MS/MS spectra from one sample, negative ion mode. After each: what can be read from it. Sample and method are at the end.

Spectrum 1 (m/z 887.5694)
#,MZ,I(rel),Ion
1,61.9871,18,
2,78.9577,44,
3,92.0750,13,
4,96.9685,15,
5,152.9952,130,C3H6O5P-
6,223.0015,107,C6H8O7P-
7,241.0122,451,C6H10O8P-
8,242.0162,16,
9,259.0231,41,C6H12O9P-
10,281.2505,22,
11,283.2330,15,
12,283.2651,394,C18H35O2-
13,284.2690,47,
14,297.0387,65,C9H14O9P-
15,303.2322,38,
16,304.2385,14,
17,305.2496,379,C20H33O2-
18,305.2853,13,
19,306.2528,58,
20,307.2658,22,C20H35O2-
21,315.0497,16,
22,419.2576,202,C21H40O6P-
23,420.2605,43,
24,437.2698,16,
25,441.2424,20,C23H38O6P-
26,581.3102,160,C27H50O11P-
27,582.3152,43,
28,599.3214,31,C27H52O12P-
29,600.3214,9,
30,603.2980,17,
31,885.5656,33,
32,887.5683,999,
-> Fragments are those of a phosphatidylinositol. Mass fits PI 18:0_20:3, C47H85O13P, as [M-H]-. Chain lengths come from the fragments; sn-positions and double-bond positions are open. tR 11.5 min. Energy setting: 24.

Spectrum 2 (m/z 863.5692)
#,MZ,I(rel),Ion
1,61.9868,14,
2,78.9578,41,
3,95.9490,16,
4,95.9557,46,
5,96.0612,16,
6,96.0669,23,
7,96.9688,13,
8,152.9952,103,
9,206.2422,9,
10,223.0013,92,C6H8O7P-
11,241.0121,408,C6H10O8P-
12,241.0368,14,
13,242.0170,17,
14,259.0239,28,C6H12O9P-
15,279.2346,12,
16,281.2493,310,C18H33O2-
17,282.2522,47,
18,283.2649,334,C18H35O2-
19,284.2690,45,
20,297.0381,50,C9H14O9P-
21,308.3340,9,
22,315.0502,16,
23,343.8060,9,
24,417.2443,27,C28H33O3-
25,419.2582,193,C21H40O6P-
26,420.2620,33,
27,437.2765,16,
28,579.2991,28,
29,581.3110,162,C27H50O11P-
30,582.3156,35,
31,599.3228,25,C27H52O12P-
32,653.2673,9,
33,687.4435,9,
34,861.5515,18,
35,863.5685,999,C45H84O13P- (precursor)
-> Fragments are those of a phosphatidylinositol. Mass fits PI 18:0_18:1, C45H85O13P, as [M-H]-. tR 11.8 min. Energy setting: 24.

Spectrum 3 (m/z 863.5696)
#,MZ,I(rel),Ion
1,61.9872,585,
2,73.9545,263,
3,83.0236,517,
4,92.0727,500,
5,119.9461,780,
6,188.8593,318,
7,241.0136,402,
8,281.2498,875,C18H33O2-
9,283.2648,885,C18H35O2-
10,301.2185,645,C20H29O2-
11,417.7917,353,
12,694.7838,334,
13,863.5597,999,C45H84O13P- (precursor)
-> Level 3: PI 18:0_18:1 | C45H85O13P | [M-H]-. tR 12.6 min. Energy setting: 24.

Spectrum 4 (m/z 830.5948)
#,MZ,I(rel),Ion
1,279.2339,30,
2,281.2494,999,C18H33O2-
3,282.2527,147,
4,506.3270,45,C25H49NO7P-
5,770.5731,176,C43H81NO8P- (C2H4O2 lost)
6,771.5754,76,
-> Lipid: PC 18:1_18:1 (C44H84NO8P, [M+HCOO]-). Chain lengths come from the fragments; sn-positions and double-bond positions are open. tR 13.8 min. Energy setting: 24.

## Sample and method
Species: Homo sapiens
Mass spectrometer: Thermo Q Exactive Orbitrap
Sample: genotype: IFITM3 overexpression; material: cultured cells; strain: THP1; group: THP1 Oe-IFITM3; chromatography: Reversed phase; ACQUITY UPLC HSS T3 (150 x 2.1mm,1.8um)
Dataset: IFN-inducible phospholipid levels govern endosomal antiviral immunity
